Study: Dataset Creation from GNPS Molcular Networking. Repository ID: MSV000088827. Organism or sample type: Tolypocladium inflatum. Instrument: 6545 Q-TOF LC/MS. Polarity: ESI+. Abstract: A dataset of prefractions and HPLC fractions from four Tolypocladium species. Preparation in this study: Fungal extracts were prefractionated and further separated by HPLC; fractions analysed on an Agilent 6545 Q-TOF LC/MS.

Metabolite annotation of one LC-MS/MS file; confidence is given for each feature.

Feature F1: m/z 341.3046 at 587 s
57.034 0.51 (C3H5O+)
57.070 0.70 (C4H9+)
71.086 0.97 (C5H11+)
81.071 0.22 (C6H9+)
83.085 0.29 (C6H11+)
85.102 0.61 (C6H13+)
95.085 0.18 (C7H11+)
109.099 0.17
285.277 0.27 (C18H37O2+ loss of C3H4O)
341.305 1.00 (C21H41O3+ (precursor))
Composition C21H41O3+; not identified further. Estimated probability 1.00.

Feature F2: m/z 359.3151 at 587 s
55.055 0.19 (C4H7+)
57.070 1.00 (C4H9+)
59.049 0.14
67.054 0.10 (C5H7+)
71.086 0.45 (C5H11+)
81.069 0.33 (C6H9+)
83.085 0.12 (C6H11+)
85.100 0.27 (C6H13+)
95.086 0.43 (C7H11+)
109.101 0.09 (C8H13+)
C21H42O4, seen as [M+H]+: MG 18:0.

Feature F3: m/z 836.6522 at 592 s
71.086 0.03
86.096 0.26 (C5H12N+)
87.100 0.03
124.999 0.16 (C2H6O4P+)
168.077 0.04
184.073 1.00 (C5H15NO4P+)
185.075 0.12
186.077 0.03
Formula only (level 4): ion C49H91NO7P+; adduct uncertain.

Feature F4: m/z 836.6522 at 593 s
105.108 0.05
184.073 1.00 (C5H15NO4P+)
185.077 0.08
836.656 0.34 (C49H91NO7P+ (precursor))
Formula only (level 4): ion C49H91NO7P+; adduct uncertain.

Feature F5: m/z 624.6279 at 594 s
57.071 0.47 (C4H9+)
67.054 0.23 (C5H7+)
70.065 0.65 (C4H8N+)
71.086 0.52 (C5H11+)
79.053 0.22
88.076 0.51 (C4H10NO+)
95.084 0.26
102.091 0.91 (C5H12NO+)
311.293 1.00 (C20H39O2+)
340.358 0.65 (C22H46NO+)
Composition C40H82NO3+; not identified further. Estimated probability 0.99.
Structure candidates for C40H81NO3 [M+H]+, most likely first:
  2-[2-hydroxyethyl(octadecyl)amino]ethyl octadecanoate, CCCCCCCCCCCCCCCCCCN(CCO)CCOC(=O)CCCCCCCCCCCCCCCCC 46%
  none of these 54%

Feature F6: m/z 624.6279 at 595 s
57.070 1.00 (C4H9+)
70.065 0.57 (C4H8N+)
71.085 0.23 (C5H11+)
88.076 0.45 (C4H10NO+)
91.054 0.26 (C7H7+)
95.085 0.18 (C7H11+)
97.099 0.20
102.091 0.54 (C5H12NO+)
311.296 0.68 (C20H39O2+)
340.355 0.20 (C22H46NO+)
Composition C40H82NO3+; not identified further. Estimated probability 0.99.
Structure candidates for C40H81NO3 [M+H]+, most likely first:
  2-[2-hydroxyethyl(octadecyl)amino]ethyl octadecanoate, CCCCCCCCCCCCCCCCCCN(CCO)CCOC(=O)CCCCCCCCCCCCCCCCC 46%
  none of these 54%

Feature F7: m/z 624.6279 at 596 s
71.084 0.07
95.084 0.11
115.069 0.07
311.294 0.77 (C20H39O2+)
312.298 0.19
340.356 1.00 (C22H46NO+)
341.359 0.17
352.281 0.07
358.368 0.13 (C22H48NO2+)
624.626 0.17 (C40H82NO3+ (precursor))
C40H82NO3+; most likely C40H81NO3 as [M+H]+. No structure assigned. Estimated probability 0.93.
Structure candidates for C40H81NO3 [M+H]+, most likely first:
  2-[2-hydroxyethyl(octadecyl)amino]ethyl octadecanoate, CCCCCCCCCCCCCCCCCCN(CCO)CCOC(=O)CCCCCCCCCCCCCCCCC 54%
  none of these 46%

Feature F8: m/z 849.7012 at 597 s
60.081 0.06 (C3H10N+)
86.096 0.25 (C5H12N+)
104.107 0.04 (C5H14NO+)
125.000 0.10 (C2H6O4P+)
184.073 1.00 (C5H15NO4P+)
185.076 0.06
Composition C47H98N2O8P+; not identified further. Class: Glycerophospholipids. Estimated probability 0.98.

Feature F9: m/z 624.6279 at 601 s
72.088 0.08
102.093 0.11
149.132 0.08 (C11H17+)
311.294 0.81 (C20H39O2+)
312.296 0.16
340.358 1.00 (C22H46NO+)
341.360 0.36
342.362 0.09
358.368 0.08 (C22H48NO2+)
624.627 0.34 (C40H82NO3+ (precursor))
C40H82NO3+; most likely C40H81NO3 as [M+H]+. No structure assigned. Estimated probability 0.93.
Structure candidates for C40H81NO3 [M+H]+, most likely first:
  2-[2-hydroxyethyl(octadecyl)amino]ethyl octadecanoate, CCCCCCCCCCCCCCCCCCN(CCO)CCOC(=O)CCCCCCCCCCCCCCCCC 54%
  none of these 46%

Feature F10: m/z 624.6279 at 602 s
71.085 0.20 (C5H11+)
83.085 0.06 (C6H11+)
102.090 0.07
226.178 0.08
311.293 0.72 (C20H39O2+)
312.295 0.15
314.343 0.05 (C20H44NO+)
340.356 1.00 (C22H46NO+)
341.361 0.40
624.628 0.13 (C40H82NO3+ (precursor))
C40H82NO3+; most likely C40H81NO3 as [M+H]+. No structure assigned. Estimated probability 0.93.
Structure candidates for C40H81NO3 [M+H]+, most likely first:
  2-[2-hydroxyethyl(octadecyl)amino]ethyl octadecanoate, CCCCCCCCCCCCCCCCCCN(CCO)CCOC(=O)CCCCCCCCCCCCCCCCC 54%
  none of these 46%

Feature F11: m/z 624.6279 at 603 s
57.069 0.08 (C4H9+)
88.076 0.12 (C4H10NO+)
102.090 0.13
311.295 0.96 (C20H39O2+)
312.296 0.19
327.187 0.08
340.357 1.00 (C22H46NO+)
341.361 0.31
342.365 0.07
624.632 0.25 (C40H82NO3+ (precursor))
C40H82NO3+; most likely C40H81NO3 as [M+H]+. No structure assigned. Class: Fatty Acyls. Estimated probability 0.94.
Structure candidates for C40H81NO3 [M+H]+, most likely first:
  2-[2-hydroxyethyl(octadecyl)amino]ethyl octadecanoate, CCCCCCCCCCCCCCCCCCN(CCO)CCOC(=O)CCCCCCCCCCCCCCCCC 54%
  none of these 46%

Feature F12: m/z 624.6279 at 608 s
57.070 1.00 (C4H9+)
70.065 0.83 (C4H8N+)
71.085 0.63 (C5H11+)
83.085 0.26 (C6H11+)
85.101 0.36 (C6H13+)
88.076 0.29 (C4H10NO+)
102.092 0.28 (C5H12NO+)
311.294 0.52 (C20H39O2+)
312.296 0.21
340.355 0.56
Composition C40H82NO3+; not identified further. Estimated probability 0.99.
Structure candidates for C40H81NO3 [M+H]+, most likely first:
  2-[2-hydroxyethyl(octadecyl)amino]ethyl octadecanoate, CCCCCCCCCCCCCCCCCCN(CCO)CCOC(=O)CCCCCCCCCCCCCCCCC 46%
  none of these 54%

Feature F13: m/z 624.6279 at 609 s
57.069 0.09 (C4H9+)
70.065 0.15 (C4H8N+)
88.075 0.14 (C4H10NO+)
184.073 0.07
311.294 1.00 (C20H39O2+)
312.296 0.25
340.357 0.90 (C22H46NO+)
341.360 0.28
358.368 0.12 (C22H48NO2+)
624.622 0.25 (C40H82NO3+ (precursor))
C40H82NO3+; most likely C40H81NO3 as [M+H]+. No structure assigned. Class: Fatty Acyls. Estimated probability 0.95.
Structure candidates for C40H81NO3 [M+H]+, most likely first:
  2-[2-hydroxyethyl(octadecyl)amino]ethyl octadecanoate, CCCCCCCCCCCCCCCCCCN(CCO)CCOC(=O)CCCCCCCCCCCCCCCCC 55%
  none of these 45%

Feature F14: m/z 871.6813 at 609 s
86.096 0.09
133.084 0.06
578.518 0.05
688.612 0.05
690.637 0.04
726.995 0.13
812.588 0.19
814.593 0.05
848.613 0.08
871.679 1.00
Not annotated.

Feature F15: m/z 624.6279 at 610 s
55.054 0.05 (C4H7+)
57.070 0.08 (C4H9+)
85.100 0.08 (C6H13+)
88.074 0.10
95.086 0.05 (C7H11+)
311.293 0.83 (C20H39O2+)
312.298 0.09
340.356 1.00 (C22H46NO+)
341.362 0.23
624.629 0.20 (C40H82NO3+ (precursor))
C40H82NO3+; most likely C40H81NO3 as [M+H]+. No structure assigned. Class: Fatty Acyls. Estimated probability 0.94.
Structure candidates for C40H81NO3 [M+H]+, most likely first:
  2-[2-hydroxyethyl(octadecyl)amino]ethyl octadecanoate, CCCCCCCCCCCCCCCCCCN(CCO)CCOC(=O)CCCCCCCCCCCCCCCCC 54%
  none of these 46%

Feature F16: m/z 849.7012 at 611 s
184.073 1.00 (C5H15NO4P+)
185.076 0.05
849.702 0.45 (C47H98N2O8P+ (precursor))
Composition C47H98N2O8P+; not identified further. Class: Glycerophospholipids. Estimated probability 0.98.

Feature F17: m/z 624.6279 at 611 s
57.070 0.20 (C4H9+)
83.085 0.13 (C6H11+)
102.091 0.15 (C5H12NO+)
311.295 0.96 (C20H39O2+)
312.296 0.29
313.270 0.08
340.357 1.00 (C22H46NO+)
341.361 0.20
358.365 0.08
624.627 0.20 (C40H82NO3+ (precursor))
C40H82NO3+; most likely C40H81NO3 as [M+H]+. No structure assigned. Class: Fatty Acyls. Estimated probability 0.95.
Structure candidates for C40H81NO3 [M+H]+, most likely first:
  2-[2-hydroxyethyl(octadecyl)amino]ethyl octadecanoate, CCCCCCCCCCCCCCCCCCN(CCO)CCOC(=O)CCCCCCCCCCCCCCCCC 55%
  none of these 45%

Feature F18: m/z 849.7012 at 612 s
60.081 0.08 (C3H10N+)
86.096 0.18 (C5H12N+)
125.000 0.10 (C2H6O4P+)
146.982 0.04
184.073 1.00 (C5H15NO4P+)
185.076 0.04
Composition C47H98N2O8P+; not identified further. Class: Glycerophospholipids. Estimated probability 0.98.

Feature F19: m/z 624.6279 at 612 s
57.070 0.20 (C4H9+)
101.114 0.08
102.090 0.19
311.294 0.89 (C20H39O2+)
312.297 0.11
340.303 0.06
340.357 1.00 (C22H46NO+)
341.359 0.29
358.366 0.19 (C22H48NO2+)
624.628 0.28 (C40H82NO3+ (precursor))
C40H82NO3+; most likely C40H81NO3 as [M+H]+. No structure assigned. Class: Fatty Acyls. Estimated probability 0.93.
Structure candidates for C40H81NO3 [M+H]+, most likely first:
  2-[2-hydroxyethyl(octadecyl)amino]ethyl octadecanoate, CCCCCCCCCCCCCCCCCCN(CCO)CCOC(=O)CCCCCCCCCCCCCCCCC 54%
  none of these 46%

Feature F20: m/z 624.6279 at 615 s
57.070 0.18 (C4H9+)
70.065 0.10 (C4H8N+)
71.086 0.13 (C5H11+)
80.056 0.06
90.091 0.09 (C4H12NO+)
311.293 0.56 (C20H39O2+)
312.295 0.19
340.356 1.00 (C22H46NO+)
341.359 0.28
624.627 0.28 (C40H82NO3+ (precursor))
C40H82NO3+; most likely C40H81NO3 as [M+H]+. No structure assigned. Estimated probability 0.94.
Structure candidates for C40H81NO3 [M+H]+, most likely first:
  2-[2-hydroxyethyl(octadecyl)amino]ethyl octadecanoate, CCCCCCCCCCCCCCCCCCN(CCO)CCOC(=O)CCCCCCCCCCCCCCCCC 54%
  none of these 46%

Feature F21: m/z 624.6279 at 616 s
57.071 0.22 (C4H9+)
69.071 0.09
70.064 0.11 (C4H8N+)
83.085 0.10 (C6H11+)
311.292 1.00 (C20H39O2+)
312.298 0.16
340.356 0.93 (C22H46NO+)
341.358 0.37
358.365 0.13 (C22H48NO2+)
624.629 0.14 (C40H82NO3+ (precursor))
C40H82NO3+; most likely C40H81NO3 as [M+H]+. No structure assigned. Estimated probability 0.94.
Structure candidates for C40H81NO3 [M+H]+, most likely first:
  2-[2-hydroxyethyl(octadecyl)amino]ethyl octadecanoate, CCCCCCCCCCCCCCCCCCN(CCO)CCOC(=O)CCCCCCCCCCCCCCCCC 54%
  none of these 46%

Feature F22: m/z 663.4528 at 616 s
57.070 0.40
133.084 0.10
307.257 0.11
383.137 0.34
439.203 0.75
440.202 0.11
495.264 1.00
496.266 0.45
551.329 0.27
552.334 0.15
Not annotated.

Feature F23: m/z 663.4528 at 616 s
57.070 0.81 (C4H9+)
58.072 0.12
147.116 0.11 (C11H15+)
251.048 0.17
327.077 1.00 (C18H16O4P+)
328.077 0.24
383.139 0.72 (C22H24O4P+)
384.145 0.33
439.202 0.43 (C26H32O4P+)
495.259 0.15
C42H64O4P+; most likely C42H63O4P as [M+H]+. No structure assigned. Estimated probability 0.95.
Structure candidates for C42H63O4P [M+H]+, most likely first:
  Tris(2,4-di-tert-butylphenyl)phosphate, CC(C)(C)c1ccc(OP(=O)(Oc2ccc(C(C)(C)C)cc2C(C)(C)C)Oc2ccc(C(C)(C)C)cc2C(C)(C)C)c(C(C)(C)C)c1 46%
  tris[2-(2,4,4-trimethylpentan-2-yl)phenyl] phosphate, CC(C)(C)CC(C)(C)c1ccccc1OP(=O)(Oc1ccccc1C(C)(C)CC(C)(C)C)Oc1ccccc1C(C)(C)CC(C)(C)C 5%
  none of these 49%

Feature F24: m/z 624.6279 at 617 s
57.071 0.10 (C4H9+)
71.086 0.19 (C5H11+)
88.075 0.17 (C4H10NO+)
223.062 0.13
281.052 0.10
311.294 1.00 (C20H39O2+)
312.296 0.33
340.358 0.75 (C22H46NO+)
341.358 0.47
624.624 0.22 (C40H82NO3+ (precursor))
C40H82NO3+; most likely C40H81NO3 as [M+H]+. No structure assigned. Estimated probability 0.91.
Structure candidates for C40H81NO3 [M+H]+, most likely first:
  2-[2-hydroxyethyl(octadecyl)amino]ethyl octadecanoate, CCCCCCCCCCCCCCCCCCN(CCO)CCOC(=O)CCCCCCCCCCCCCCCCC 53%
  none of these 47%

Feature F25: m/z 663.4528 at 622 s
57.070 0.86 (C4H9+)
81.070 0.22 (C6H9+)
132.091 0.12
147.117 0.21 (C11H15+)
251.045 0.20 (C12H12O4P+)
327.077 1.00 (C18H16O4P+)
328.077 0.25
383.140 0.71 (C22H24O4P+)
384.145 0.10
439.201 0.38 (C26H32O4P+)
C42H64O4P+; most likely C42H63O4P as [M+H]+. No structure assigned. Class: Organic phosphoric acids and derivatives. Estimated probability 0.94.
Structure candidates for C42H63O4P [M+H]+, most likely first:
  Tris(2,4-di-tert-butylphenyl)phosphate, CC(C)(C)c1ccc(OP(=O)(Oc2ccc(C(C)(C)C)cc2C(C)(C)C)Oc2ccc(C(C)(C)C)cc2C(C)(C)C)c(C(C)(C)C)c1 45%
  tris[2-(2,4,4-trimethylpentan-2-yl)phenyl] phosphate, CC(C)(C)CC(C)(C)c1ccccc1OP(=O)(Oc1ccccc1C(C)(C)CC(C)(C)C)Oc1ccccc1C(C)(C)CC(C)(C)C 5%
  none of these 50%

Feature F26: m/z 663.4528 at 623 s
57.071 0.76 (C4H9+)
58.073 0.14
107.072 0.14
251.045 0.15 (C12H12O4P+)
327.078 1.00
328.081 0.31
383.138 0.81 (C22H24O4P+)
384.140 0.19
439.201 0.43 (C26H32O4P+)
440.209 0.16 (C26H33O4P+•)
C42H64O4P+; most likely C42H63O4P as [M+H]+. No structure assigned. Estimated probability 0.94.
Structure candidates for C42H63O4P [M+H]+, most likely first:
  Tris(2,4-di-tert-butylphenyl)phosphate, CC(C)(C)c1ccc(OP(=O)(Oc2ccc(C(C)(C)C)cc2C(C)(C)C)Oc2ccc(C(C)(C)C)cc2C(C)(C)C)c(C(C)(C)C)c1 46%
  tris[2-(2,4,4-trimethylpentan-2-yl)phenyl] phosphate, CC(C)(C)CC(C)(C)c1ccccc1OP(=O)(Oc1ccccc1C(C)(C)CC(C)(C)C)Oc1ccccc1C(C)(C)CC(C)(C)C 5%
  none of these 49%

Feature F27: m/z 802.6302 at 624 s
141.112 0.11
168.077 0.04
184.073 1.00 (C5H15NO4P+)
185.075 0.06
191.828 0.04
462.202 0.03
492.828 0.05
802.630 0.62 (C45H89NO8P+ (precursor))
Level 3: PC 37:1 | C45H88NO8P | [M+H]+.

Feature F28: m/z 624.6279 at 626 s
87.045 0.09 (C4H7O2+)
95.085 0.12 (C7H11+)
97.100 0.09
311.293 1.00 (C20H39O2+)
312.301 0.27
340.356 0.86 (C22H46NO+)
341.359 0.14
342.362 0.09
358.367 0.14 (C22H48NO2+)
624.631 0.09 (C40H82NO3+ (precursor))
C40H82NO3+; most likely C40H81NO3 as [M+H]+. No structure assigned. Estimated probability 0.93.
Structure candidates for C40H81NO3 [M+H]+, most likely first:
  2-[2-hydroxyethyl(octadecyl)amino]ethyl octadecanoate, CCCCCCCCCCCCCCCCCCN(CCO)CCOC(=O)CCCCCCCCCCCCCCCCC 54%
  none of these 46%

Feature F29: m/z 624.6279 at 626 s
57.070 0.57 (C4H9+)
69.070 0.30 (C5H9+)
70.066 0.89 (C4H8N+)
71.086 1.00 (C5H11+)
73.045 0.31
88.075 0.86 (C4H10NO+)
102.091 0.64 (C5H12NO+)
311.291 0.34
340.358 0.51 (C22H46NO+)
341.362 0.47
Composition C40H82NO3+; not identified further. Estimated probability 0.99.
Structure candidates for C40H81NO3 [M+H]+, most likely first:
  2-[2-hydroxyethyl(octadecyl)amino]ethyl octadecanoate, CCCCCCCCCCCCCCCCCCN(CCO)CCOC(=O)CCCCCCCCCCCCCCCCC 45%
  none of these 55%

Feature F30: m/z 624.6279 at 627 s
57.070 0.28 (C4H9+)
67.055 0.10 (C5H7+)
71.086 0.27 (C5H11+)
88.075 0.09 (C4H10NO+)
101.058 0.11
311.294 1.00 (C20H39O2+)
312.296 0.23
340.358 0.81 (C22H46NO+)
341.362 0.20
624.625 0.27 (C40H82NO3+ (precursor))
C40H82NO3+; most likely C40H81NO3 as [M+H]+. No structure assigned. Estimated probability 0.92.
Structure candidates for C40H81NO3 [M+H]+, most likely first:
  2-[2-hydroxyethyl(octadecyl)amino]ethyl octadecanoate, CCCCCCCCCCCCCCCCCCN(CCO)CCOC(=O)CCCCCCCCCCCCCCCCC 53%
  none of these 47%

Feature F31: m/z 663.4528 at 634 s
57.070 1.00 (C4H9+)
83.086 0.17 (C6H11+)
147.116 0.20 (C11H15+)
327.078 0.62 (C18H16O4P+)
328.081 0.26
383.140 0.92 (C22H24O4P+)
384.141 0.29
439.202 0.36 (C26H32O4P+)
440.204 0.22
495.261 0.15
C42H64O4P+; most likely C42H63O4P as [M+H]+. No structure assigned. Estimated probability 0.94.
Structure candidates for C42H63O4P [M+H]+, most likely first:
  Tris(2,4-di-tert-butylphenyl)phosphate, CC(C)(C)c1ccc(OP(=O)(Oc2ccc(C(C)(C)C)cc2C(C)(C)C)Oc2ccc(C(C)(C)C)cc2C(C)(C)C)c(C(C)(C)C)c1 45%
  tris[2-(2,4,4-trimethylpentan-2-yl)phenyl] phosphate, CC(C)(C)CC(C)(C)c1ccccc1OP(=O)(Oc1ccccc1C(C)(C)CC(C)(C)C)Oc1ccccc1C(C)(C)CC(C)(C)C 5%
  none of these 50%

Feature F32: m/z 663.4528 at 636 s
57.071 0.94 (C4H9+)
58.073 0.10
251.046 0.10 (C12H12O4P+)
327.076 1.00 (C18H16O4P+)
328.081 0.33
383.141 0.44 (C22H24O4P+)
384.141 0.20
439.200 0.22 (C26H32O4P+)
440.201 0.14
496.264 0.07
C42H64O4P+; most likely C42H63O4P as [M+H]+. No structure assigned. Class: Organic phosphoric acids and derivatives. Estimated probability 0.94.
Structure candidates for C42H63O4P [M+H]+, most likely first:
  Tris(2,4-di-tert-butylphenyl)phosphate, CC(C)(C)c1ccc(OP(=O)(Oc2ccc(C(C)(C)C)cc2C(C)(C)C)Oc2ccc(C(C)(C)C)cc2C(C)(C)C)c(C(C)(C)C)c1 45%
  tris[2-(2,4,4-trimethylpentan-2-yl)phenyl] phosphate, CC(C)(C)CC(C)(C)c1ccccc1OP(=O)(Oc1ccccc1C(C)(C)CC(C)(C)C)Oc1ccccc1C(C)(C)CC(C)(C)C 5%
  none of these 50%

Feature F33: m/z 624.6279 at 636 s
57.070 0.66 (C4H9+)
70.065 0.42 (C4H8N+)
71.086 0.36 (C5H11+)
81.071 0.25
88.075 1.00 (C4H10NO+)
102.091 0.56 (C5H12NO+)
107.085 0.27 (C8H11+)
311.295 0.89 (C20H39O2+)
311.315 0.31
340.356 0.39 (C22H46NO+)
Composition C40H82NO3+; not identified further. Estimated probability 0.99.
Structure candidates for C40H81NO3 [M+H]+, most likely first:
  2-[2-hydroxyethyl(octadecyl)amino]ethyl octadecanoate, CCCCCCCCCCCCCCCCCCN(CCO)CCOC(=O)CCCCCCCCCCCCCCCCC 45%
  none of these 55%

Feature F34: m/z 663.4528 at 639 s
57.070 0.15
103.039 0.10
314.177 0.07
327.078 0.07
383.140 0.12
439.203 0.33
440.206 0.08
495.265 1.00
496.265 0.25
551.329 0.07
No confident match or formula.

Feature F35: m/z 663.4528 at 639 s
57.070 1.00 (C4H9+)
73.027 0.09
141.090 0.07
178.018 0.07
327.077 0.88 (C18H16O4P+)
328.081 0.20
383.139 0.30 (C22H24O4P+)
384.137 0.10
439.200 0.21 (C26H32O4P+)
440.205 0.10
C42H64O4P+; most likely C42H63O4P as [M+H]+. No structure assigned. Class: Organic phosphoric acids and derivatives. Estimated probability 0.93.
Structure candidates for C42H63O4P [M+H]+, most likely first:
  Tris(2,4-di-tert-butylphenyl)phosphate, CC(C)(C)c1ccc(OP(=O)(Oc2ccc(C(C)(C)C)cc2C(C)(C)C)Oc2ccc(C(C)(C)C)cc2C(C)(C)C)c(C(C)(C)C)c1 45%
  tris[2-(2,4,4-trimethylpentan-2-yl)phenyl] phosphate, CC(C)(C)CC(C)(C)c1ccccc1OP(=O)(Oc1ccccc1C(C)(C)CC(C)(C)C)Oc1ccccc1C(C)(C)CC(C)(C)C 5%
  none of these 50%

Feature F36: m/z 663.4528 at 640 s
57.070 0.52 (C4H9+)
58.074 0.08
73.065 0.09 (C4H9O+)
251.044 0.10
327.077 1.00 (C18H16O4P+)
383.139 0.50 (C22H24O4P+)
384.139 0.11
439.203 0.15 (C26H32O4P+)
440.208 0.11 (C26H33O4P+•)
495.265 0.11 (C30H40O4P+ loss of C12H24)
C42H64O4P+; most likely C42H63O4P as [M+H]+. No structure assigned. Estimated probability 0.95.
Structure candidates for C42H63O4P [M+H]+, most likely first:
  Tris(2,4-di-tert-butylphenyl)phosphate, CC(C)(C)c1ccc(OP(=O)(Oc2ccc(C(C)(C)C)cc2C(C)(C)C)Oc2ccc(C(C)(C)C)cc2C(C)(C)C)c(C(C)(C)C)c1 46%
  tris[2-(2,4,4-trimethylpentan-2-yl)phenyl] phosphate, CC(C)(C)CC(C)(C)c1ccccc1OP(=O)(Oc1ccccc1C(C)(C)CC(C)(C)C)Oc1ccccc1C(C)(C)CC(C)(C)C 5%
  none of these 49%

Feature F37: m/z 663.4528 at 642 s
57.070 0.84 (C4H9+)
121.065 0.15 (C8H9O+)
147.116 0.22 (C11H15+)
149.021 0.11
251.046 0.12 (C12H12O4P+)
327.078 0.63 (C18H16O4P+)
328.077 0.28
383.141 1.00 (C22H24O4P+)
384.139 0.11
439.205 0.19 (C26H32O4P+)
C42H64O4P+; most likely C42H63O4P as [M+H]+. No structure assigned. Class: Organic phosphoric acids and derivatives. Estimated probability 0.92.
Structure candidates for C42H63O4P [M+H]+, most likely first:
  Tris(2,4-di-tert-butylphenyl)phosphate, CC(C)(C)c1ccc(OP(=O)(Oc2ccc(C(C)(C)C)cc2C(C)(C)C)Oc2ccc(C(C)(C)C)cc2C(C)(C)C)c(C(C)(C)C)c1 45%
  tris[2-(2,4,4-trimethylpentan-2-yl)phenyl] phosphate, CC(C)(C)CC(C)(C)c1ccccc1OP(=O)(Oc1ccccc1C(C)(C)CC(C)(C)C)Oc1ccccc1C(C)(C)CC(C)(C)C 5%
  none of these 50%

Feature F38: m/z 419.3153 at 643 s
53.038 0.06
57.070 1.00 (C4H9+)
71.086 0.10 (C5H11+)
93.034 0.22 (C6H5O+)
93.068 0.06
94.034 0.03
121.028 0.10 (C7H5O2+)
149.022 0.21
150.023 0.04
[M+H]+, C26H42O4, CC(C)CCCCCCOC(=O)c1ccccc1C(=O)OCCCCCCC(C)C, Diisononyl phthalate [level 2] No standard was run, so an isomer is possible.
